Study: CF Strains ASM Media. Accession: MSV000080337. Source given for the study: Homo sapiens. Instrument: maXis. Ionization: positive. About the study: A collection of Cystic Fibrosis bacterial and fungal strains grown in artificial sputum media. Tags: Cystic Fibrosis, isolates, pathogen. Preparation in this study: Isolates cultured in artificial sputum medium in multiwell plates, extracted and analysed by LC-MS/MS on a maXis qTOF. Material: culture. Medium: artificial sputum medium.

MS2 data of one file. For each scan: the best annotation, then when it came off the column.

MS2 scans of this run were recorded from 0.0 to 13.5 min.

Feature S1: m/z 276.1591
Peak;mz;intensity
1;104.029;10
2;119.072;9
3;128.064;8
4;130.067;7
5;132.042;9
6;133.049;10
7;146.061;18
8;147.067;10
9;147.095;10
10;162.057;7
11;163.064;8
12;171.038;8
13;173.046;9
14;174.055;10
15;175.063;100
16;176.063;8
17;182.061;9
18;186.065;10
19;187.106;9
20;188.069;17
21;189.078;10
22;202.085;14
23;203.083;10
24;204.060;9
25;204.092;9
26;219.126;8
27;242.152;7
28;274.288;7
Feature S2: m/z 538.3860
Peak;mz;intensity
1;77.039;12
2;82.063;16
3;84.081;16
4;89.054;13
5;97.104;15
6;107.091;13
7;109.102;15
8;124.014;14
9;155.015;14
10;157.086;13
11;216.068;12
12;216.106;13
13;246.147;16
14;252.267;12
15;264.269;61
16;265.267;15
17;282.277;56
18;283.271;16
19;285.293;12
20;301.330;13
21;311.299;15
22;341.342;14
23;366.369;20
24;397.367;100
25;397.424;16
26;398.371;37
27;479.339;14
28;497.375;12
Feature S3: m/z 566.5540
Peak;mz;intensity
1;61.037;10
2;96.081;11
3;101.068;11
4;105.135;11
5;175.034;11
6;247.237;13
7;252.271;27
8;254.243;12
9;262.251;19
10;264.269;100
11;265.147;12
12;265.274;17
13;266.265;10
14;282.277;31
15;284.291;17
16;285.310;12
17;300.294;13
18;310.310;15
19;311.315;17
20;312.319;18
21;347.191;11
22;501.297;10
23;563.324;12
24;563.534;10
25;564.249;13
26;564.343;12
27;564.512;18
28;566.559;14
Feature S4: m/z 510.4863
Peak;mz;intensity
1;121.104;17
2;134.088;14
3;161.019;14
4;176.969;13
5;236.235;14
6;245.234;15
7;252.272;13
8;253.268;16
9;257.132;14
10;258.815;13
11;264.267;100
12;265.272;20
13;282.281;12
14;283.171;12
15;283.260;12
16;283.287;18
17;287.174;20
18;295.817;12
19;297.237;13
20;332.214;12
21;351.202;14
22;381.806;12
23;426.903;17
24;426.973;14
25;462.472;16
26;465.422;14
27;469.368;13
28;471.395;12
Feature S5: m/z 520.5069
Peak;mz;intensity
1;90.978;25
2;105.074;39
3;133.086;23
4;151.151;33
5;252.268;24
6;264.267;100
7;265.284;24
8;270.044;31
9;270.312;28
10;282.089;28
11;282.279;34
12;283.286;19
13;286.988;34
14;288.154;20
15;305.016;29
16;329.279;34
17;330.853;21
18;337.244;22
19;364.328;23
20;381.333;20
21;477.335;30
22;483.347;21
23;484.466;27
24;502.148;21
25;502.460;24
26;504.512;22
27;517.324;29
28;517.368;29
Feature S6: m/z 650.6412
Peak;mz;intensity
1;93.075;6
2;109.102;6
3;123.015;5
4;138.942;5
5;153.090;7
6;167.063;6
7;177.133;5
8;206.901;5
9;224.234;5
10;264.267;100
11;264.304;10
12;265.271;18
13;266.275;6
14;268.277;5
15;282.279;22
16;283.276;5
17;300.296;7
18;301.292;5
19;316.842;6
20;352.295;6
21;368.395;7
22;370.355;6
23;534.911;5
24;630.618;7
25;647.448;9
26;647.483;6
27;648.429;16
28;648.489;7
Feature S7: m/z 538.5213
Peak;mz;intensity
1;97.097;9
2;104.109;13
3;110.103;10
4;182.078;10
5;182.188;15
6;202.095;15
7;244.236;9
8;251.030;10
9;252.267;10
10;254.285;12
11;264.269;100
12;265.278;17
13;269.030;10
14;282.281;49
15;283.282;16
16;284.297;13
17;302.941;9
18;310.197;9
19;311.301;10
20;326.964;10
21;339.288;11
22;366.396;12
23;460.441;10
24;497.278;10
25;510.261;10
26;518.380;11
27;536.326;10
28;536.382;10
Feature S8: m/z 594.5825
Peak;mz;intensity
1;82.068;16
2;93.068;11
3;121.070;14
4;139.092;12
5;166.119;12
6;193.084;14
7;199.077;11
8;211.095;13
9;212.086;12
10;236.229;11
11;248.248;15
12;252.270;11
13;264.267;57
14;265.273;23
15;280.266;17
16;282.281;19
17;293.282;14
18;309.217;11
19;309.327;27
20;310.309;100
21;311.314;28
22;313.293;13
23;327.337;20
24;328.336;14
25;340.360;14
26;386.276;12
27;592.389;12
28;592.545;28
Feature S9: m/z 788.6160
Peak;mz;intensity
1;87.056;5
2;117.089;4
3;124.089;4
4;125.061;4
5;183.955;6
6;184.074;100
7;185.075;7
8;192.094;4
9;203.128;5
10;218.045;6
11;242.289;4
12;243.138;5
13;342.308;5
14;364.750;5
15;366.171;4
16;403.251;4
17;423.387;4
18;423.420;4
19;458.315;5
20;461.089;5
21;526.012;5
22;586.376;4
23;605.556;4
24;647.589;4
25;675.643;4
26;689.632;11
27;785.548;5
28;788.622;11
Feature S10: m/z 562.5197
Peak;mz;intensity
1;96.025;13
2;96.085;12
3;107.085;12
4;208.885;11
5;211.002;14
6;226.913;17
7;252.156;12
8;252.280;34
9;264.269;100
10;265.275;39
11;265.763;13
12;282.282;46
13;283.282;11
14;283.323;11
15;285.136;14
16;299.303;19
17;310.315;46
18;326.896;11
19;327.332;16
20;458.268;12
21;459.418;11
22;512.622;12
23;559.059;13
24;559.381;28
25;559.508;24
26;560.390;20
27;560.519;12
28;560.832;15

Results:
S1 (276.1591): Assigned ions: 202.085 C12H12NO2+, 188.069 C11H10NO2+, 174.055 C10H8NO2+, 146.061 C9H8NO+. C16H22NO3+; most likely C16H21NO3 as [M+H]+. No structure assigned. Likely class: Quinolines and derivatives. (p = 0.92). Retention 598 s.
Ranked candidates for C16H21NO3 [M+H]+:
  3-hydroxy-2-(7-hydroxyheptyl)-1H-quinolin-4-one, OCCCCCCCc1nc2ccccc2c(O)c1O (in silico) 0.11
  none of these 0.89
S2 (538.3860): LPE 22:0, C27H56NO7P, [M+H]+; lysophosphatidylethanolamine by its class-specific fragments. Retention 532 s.
S3 (566.5540): Assigned ions: 282.277 C18H36NO+, 264.269 C18H34N+. Level 3: Cer 18:1;O2/18:0 | C36H71NO3 | [M+H]+. Retention 758 s.
S4 (510.4863): [M+H]+ of Cer 18:1;O2/14:0, C32H63NO3 (rule-based lipid annotation). Double-bond positions are not determined. Retention 681 s.
S5 (520.5069): Main product ions: 282.279 C18H36NO+, 264.267 C18H34N+. Fragments are those of a ceramide. Mass fits Cer 18:1;O2/16:0, C34H67NO3, as [M+H-H2O]+. Retention 700 s.
S6 (650.6412): Peaks explained: 282.279 C18H36NO+, 264.267 C18H34N+, 153.090 C9H13O2+, 109.102 C8H13+. Lipid: Cer 18:1;O2/24:0 (C42H83NO3, [M+H]+). Double-bond positions are not determined. Retention 630 s.
S7 (538.5213): Peaks explained: 284.297 C18H38NO+, 282.281 C18H36NO+, 264.269 C18H34N+, 254.285 C17H36N+. Lipid: Cer 18:1;O2/16:0 (C34H67NO3, [M+H]+). Retention 520 s.
S8 (594.5825): Fragments: 340.360 C22H46NO+, 310.309 C20H40NO+, 293.282 C20H37O+, 282.281 C18H36NO+, 280.266 C18H34NO+, 264.267 C18H34N+. ceramide; Cer 18:1;O2/20:0; C38H75NO3; [M+H]+. Retention 635 s.
S9 (788.6160): PC 36:1, C44H86NO8P, [M+H]+; phosphatidylcholine by its class-specific fragments. Only the total of carbons and double bonds is known. Retention 608 s.
S10 (562.5197): Fragments are those of a ceramide. Mass fits Cer 18:1;O2/18:2, C36H67NO3, as [M+H]+. Retention 695 s.
